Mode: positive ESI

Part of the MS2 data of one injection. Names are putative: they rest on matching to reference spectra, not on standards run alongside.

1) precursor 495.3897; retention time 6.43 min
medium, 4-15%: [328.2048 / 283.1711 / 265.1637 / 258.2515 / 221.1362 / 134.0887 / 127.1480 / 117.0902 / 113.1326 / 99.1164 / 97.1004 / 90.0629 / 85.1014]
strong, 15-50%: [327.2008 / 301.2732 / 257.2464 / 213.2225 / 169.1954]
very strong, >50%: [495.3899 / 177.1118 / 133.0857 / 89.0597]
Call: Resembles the [M+H]+ spectrum of Laureth-5 (CCCCCCCCCCCCOCCOCCOCCOCCOCCO, m/z 407.3367); the precursor differs by +C4H8O2. That gives C26H54O8 ([M+H]+). The formula is firmer than the structure.
Peak assignments: 85.1014: C6H13+ | 89.0597: C4H9O2+ | 97.1004: C7H13+ | 99.1164: C7H15+ | 113.1326: C8H17+ | 117.0902: C6H13O2+ | 127.1480: C9H19+ | 133.0857: C6H13O3+ | 169.1954: C12H25+ | 177.1118: C8H17O4+ | 257.2464: C16H33O2+ | 265.1637: C12H25O6+ | 327.2008: C14H31O8+ | 495.3899: C26H55O8+ (precursor)

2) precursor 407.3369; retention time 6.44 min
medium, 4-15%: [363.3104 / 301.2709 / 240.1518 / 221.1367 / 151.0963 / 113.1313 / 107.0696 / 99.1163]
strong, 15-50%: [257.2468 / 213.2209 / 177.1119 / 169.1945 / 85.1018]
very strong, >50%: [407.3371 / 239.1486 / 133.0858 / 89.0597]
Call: Tentative: Laureth-5 (C22H46O6, [M+H]+), C(O)COCCOCCOCCOCCOCCCCCCCCCCCC, or a close isomer. Branching and double-bond position are not determined by this spectrum. (Organic oxygen compounds / Organooxygen compounds).
Peak assignments: 85.1018: C6H13+ | 99.1163: C7H15+ | 113.1313: C8H17+ | 151.0963: C6H15O4+ | 169.1945: C12H25+ | 239.1486: C10H23O6+ | 407.3371: C22H47O6+ (precursor)

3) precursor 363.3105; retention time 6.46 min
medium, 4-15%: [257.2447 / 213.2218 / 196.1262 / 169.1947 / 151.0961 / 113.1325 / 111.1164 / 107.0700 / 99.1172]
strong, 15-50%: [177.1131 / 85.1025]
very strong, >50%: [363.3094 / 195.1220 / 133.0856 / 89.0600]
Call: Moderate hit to 3,6,9,12-Tetraoxatetracosan-1-ol, CCCCCCCCCCCCOCCOCCOCCOCCO; C20H42O5 as [M+H]+. The formula is firmer than the structure. Chain, branch and double-bond positions are not determined.
Peak assignments: 151.0961: C6H15O4+ | 169.1947: C12H25+ | 195.1220: C8H19O5+ | 363.3094: C20H43O5+ (precursor)

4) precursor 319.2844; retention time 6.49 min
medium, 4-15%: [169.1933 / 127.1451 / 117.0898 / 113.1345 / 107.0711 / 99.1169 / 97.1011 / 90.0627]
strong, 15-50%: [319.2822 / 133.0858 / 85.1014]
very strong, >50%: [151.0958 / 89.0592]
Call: C18H38O4, [M+H]+: Triethylene Glycol Monododecyl Ether or an isomer (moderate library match). CCCCCCCCCCCCOCCOCCOCCO Chain, branch and double-bond positions are not determined.
Peak assignments: 85.1014: C6H13+ | 97.1011: C7H13+ | 99.1169: C7H15+ | 151.0958: C6H15O4+ | 319.2822: C18H39O4+ (precursor)

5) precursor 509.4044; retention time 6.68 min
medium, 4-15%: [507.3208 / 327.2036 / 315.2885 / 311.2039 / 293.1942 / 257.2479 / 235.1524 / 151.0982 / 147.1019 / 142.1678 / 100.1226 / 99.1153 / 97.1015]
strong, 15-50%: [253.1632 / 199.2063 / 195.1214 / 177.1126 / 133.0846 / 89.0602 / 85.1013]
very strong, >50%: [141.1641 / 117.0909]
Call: Ion C27H57O8+, likely [M+H]+ of C27H56O8; structure open. Class: Organooxygen compounds.
Peak assignments: 85.1013: C6H13+ | 97.1015: C7H13+ | 117.0909: C6H13O2+ | 141.1641: C10H21+ | 147.1019: C7H15O3+ | 195.1214: C8H19O5+ | 235.1524: C11H23O5+ | 253.1632: C11H25O6+ | 257.2479: C16H33O2+ | 293.1942: C14H29O6+ | 315.2885: C19H39O3+
Chance of each structure for C27H56O8 [M+H]+: CCCCCCCCCCOCC(C)OCC(C)OCC(C)OCCOCCOCCOCCO (in silico) 19% | none of these 81%

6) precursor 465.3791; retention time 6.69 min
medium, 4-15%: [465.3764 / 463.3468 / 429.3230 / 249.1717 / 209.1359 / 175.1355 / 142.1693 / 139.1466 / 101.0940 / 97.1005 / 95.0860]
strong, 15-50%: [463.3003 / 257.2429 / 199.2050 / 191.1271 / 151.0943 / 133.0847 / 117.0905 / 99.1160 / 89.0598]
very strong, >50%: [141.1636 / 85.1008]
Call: Ion C25H53O7+, likely [M+H]+ of C25H52O7; structure open. Class: Organooxygen compounds.
Peak assignments: 85.1008: C6H13+ | 95.0860: C7H11+ | 97.1005: C7H13+ | 99.1160: C7H15+ | 117.0905: C6H13O2+ | 141.1636: C10H21+ | 191.1271: C9H19O4+ | 199.2050: C13H27O+ | 465.3764: C25H53O7+ (precursor)
Chance of each structure for C25H52O7 [M+H]+: CCCCCCCCCCOCC(C)OCC(C)OCC(C)OCCOCCOCCO (in silico) 14% | none of these 86%

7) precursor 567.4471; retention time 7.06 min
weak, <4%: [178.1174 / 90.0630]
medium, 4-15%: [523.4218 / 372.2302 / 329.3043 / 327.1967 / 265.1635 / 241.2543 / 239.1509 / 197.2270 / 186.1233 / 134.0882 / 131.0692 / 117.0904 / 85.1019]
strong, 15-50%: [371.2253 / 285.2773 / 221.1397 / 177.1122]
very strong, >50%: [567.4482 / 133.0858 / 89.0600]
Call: Ion C30H63O9+, likely [M+H]+ of C30H62O9; structure open. Class: Organooxygen compounds.
Peak assignments: 85.1019: C6H13+ | 89.0600: C4H9O2+ | 117.0904: C6H13O2+ | 131.0692: C6H11O3+ | 133.0858: C6H13O3+ | 177.1122: C8H17O4+ | 265.1635: C12H25O6+ | 285.2773: C18H37O2+ | 329.3043: C20H41O3+ | 371.2253: C16H35O9+ | 567.4482: C30H63O9+ (precursor)
Chance of each structure for C30H62O9 [M+H]+: CCCCCCCCCCCCCCOCCOCCOCCOCCOCCOCCOCCOCCO 49% | none of these 51%

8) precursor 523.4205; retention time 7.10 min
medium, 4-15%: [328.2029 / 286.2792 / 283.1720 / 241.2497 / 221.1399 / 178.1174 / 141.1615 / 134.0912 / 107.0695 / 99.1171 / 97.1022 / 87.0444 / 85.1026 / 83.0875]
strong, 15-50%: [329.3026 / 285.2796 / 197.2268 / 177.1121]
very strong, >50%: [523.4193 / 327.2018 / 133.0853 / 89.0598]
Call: Ion C28H59O8+, likely [M+H]+ of C28H58O8; structure open. Class: Organooxygen compounds.
Peak assignments: 87.0444: C4H7O2+ | 99.1171: C7H15+ | 107.0695: C4H11O3+ | 197.2268: C14H29+ | 327.2018: C14H31O8+ | 329.3026: C20H41O3+ | 523.4193: C28H59O8+ (precursor)
Chance of each structure for C28H58O8 [M+H]+: CCCCCCCCCCCCCCOCCOCCOCCOCCOCCOCCOCCO 45% | none of these 55%

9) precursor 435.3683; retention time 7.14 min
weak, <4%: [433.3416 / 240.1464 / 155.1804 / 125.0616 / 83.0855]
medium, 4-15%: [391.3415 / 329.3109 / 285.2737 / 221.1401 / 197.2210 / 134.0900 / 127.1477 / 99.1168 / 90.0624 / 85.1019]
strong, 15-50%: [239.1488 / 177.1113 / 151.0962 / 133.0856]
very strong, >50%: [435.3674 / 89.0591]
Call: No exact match. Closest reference: Laureth-5, CCCCCCCCCCCCOCCOCCOCCOCCOCCO ([M+H]+ 407.3367), shifted by +28.0313 (+C2H4). So [M+H]+ of C24H50O6. Suggests C2H4 more (chain two carbons longer, or two methyls). Treat the relationship as a lead only.
Peak assignments: 85.1019: C6H13+ | 99.1168: C7H15+ | 127.1477: C9H19+ | 151.0962: C6H15O4+ | 239.1488: C10H23O6+ | 435.3674: C24H51O6+ (precursor)

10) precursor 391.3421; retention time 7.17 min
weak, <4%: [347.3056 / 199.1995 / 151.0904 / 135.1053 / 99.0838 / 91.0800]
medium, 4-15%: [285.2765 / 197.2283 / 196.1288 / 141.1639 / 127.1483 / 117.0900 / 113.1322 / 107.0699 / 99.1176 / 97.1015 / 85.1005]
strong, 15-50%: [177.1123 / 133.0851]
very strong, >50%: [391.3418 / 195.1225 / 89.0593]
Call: Ion C22H47O5+, likely [M+H]+ of C22H46O5; structure open. Class: Organooxygen compounds.
Peak assignments: 85.1005: C6H13+ | 97.1015: C7H13+ | 107.0699: C4H11O3+ | 113.1322: C8H17+ | 117.0900: C6H13O2+ | 127.1483: C9H19+ | 141.1639: C10H21+ | 195.1225: C8H19O5+ | 391.3418: C22H47O5+ (precursor)
Chance of each structure for C22H46O5 [M+H]+: 2-[2-[2-(2-tetradecoxyethoxy)ethoxy]ethoxy]ethanol, CCCCCCCCCCCCCCOCCOCCOCCOCCO 48% | none of these 52%

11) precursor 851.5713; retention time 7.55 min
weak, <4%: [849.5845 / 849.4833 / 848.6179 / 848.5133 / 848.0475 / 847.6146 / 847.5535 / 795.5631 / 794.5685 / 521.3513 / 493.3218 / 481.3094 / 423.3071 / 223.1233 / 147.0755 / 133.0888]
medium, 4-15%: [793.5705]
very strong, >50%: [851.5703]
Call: Unassigned.

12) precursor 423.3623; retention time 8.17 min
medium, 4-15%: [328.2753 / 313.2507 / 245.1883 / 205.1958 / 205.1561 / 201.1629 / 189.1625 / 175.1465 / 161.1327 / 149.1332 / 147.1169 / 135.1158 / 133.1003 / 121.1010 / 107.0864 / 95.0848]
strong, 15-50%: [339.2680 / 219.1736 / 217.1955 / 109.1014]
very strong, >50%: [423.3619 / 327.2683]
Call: Ion C30H47O+, likely [M+H]+ of C30H46O; structure open.
Peak assignments: 95.0848: C7H11+ | 109.1014: C8H13+ | 121.1010: C9H13+ | 133.1003: C10H13+ | 135.1158: C10H15+ | 147.1169: C11H15+ | 161.1327: C12H17+ | 189.1625: C14H21+ | 201.1629: C15H21+ | 217.1955: C16H25+ | 219.1736: C15H23O+ | 245.1883: C17H25O+ | 313.2507: C22H33O+ | 327.2683: C23H35O+ | 328.2753: C23H36O+• | 339.2680: C24H35O+ | 423.3619: C30H47O+ (precursor)

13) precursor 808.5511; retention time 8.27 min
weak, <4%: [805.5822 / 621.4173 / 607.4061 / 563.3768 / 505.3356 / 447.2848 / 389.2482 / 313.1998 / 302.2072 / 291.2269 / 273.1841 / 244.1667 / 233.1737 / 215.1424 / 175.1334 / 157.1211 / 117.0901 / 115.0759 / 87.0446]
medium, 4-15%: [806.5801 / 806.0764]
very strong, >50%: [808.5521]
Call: Unassigned.

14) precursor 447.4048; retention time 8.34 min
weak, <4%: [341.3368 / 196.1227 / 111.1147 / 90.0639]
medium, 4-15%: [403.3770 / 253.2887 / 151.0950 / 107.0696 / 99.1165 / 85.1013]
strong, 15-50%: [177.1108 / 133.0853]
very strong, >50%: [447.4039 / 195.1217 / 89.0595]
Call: Ion C26H55O5+, likely [M+H]+ of C26H54O5; structure open.
Peak assignments: 85.1013: C6H13+ | 99.1165: C7H15+ | 107.0696: C4H11O3+ | 195.1217: C8H19O5+ | 253.2887: C18H37+ | 403.3770: C24H51O4+ | 447.4039: C26H55O5+ (precursor)
Chance of each structure for C26H54O5 [M+H]+: 2-[2-[2-(2-octadecoxyethoxy)ethoxy]ethoxy]ethanol, CCCCCCCCCCCCCCCCCCOCCOCCOCCOCCO 49% | none of these 51%

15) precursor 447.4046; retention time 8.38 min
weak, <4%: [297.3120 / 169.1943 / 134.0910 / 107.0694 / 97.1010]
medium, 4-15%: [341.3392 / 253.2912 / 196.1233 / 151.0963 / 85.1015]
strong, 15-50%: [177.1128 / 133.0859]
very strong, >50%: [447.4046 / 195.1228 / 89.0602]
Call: Ion C26H55O5+, likely [M+H]+ of C26H54O5; structure open.
Peak assignments: 85.1015: C6H13+ | 97.1010: C7H13+ | 107.0694: C4H11O3+ | 151.0963: C6H15O4+ | 169.1943: C12H25+ | 195.1228: C8H19O5+ | 341.3392: C22H45O2+ | 447.4046: C26H55O5+ (precursor)
Chance of each structure for C26H54O5 [M+H]+: 2-[2-[2-(2-octadecoxyethoxy)ethoxy]ethoxy]ethanol, CCCCCCCCCCCCCCCCCCOCCOCCOCCOCCO 49% | none of these 51%
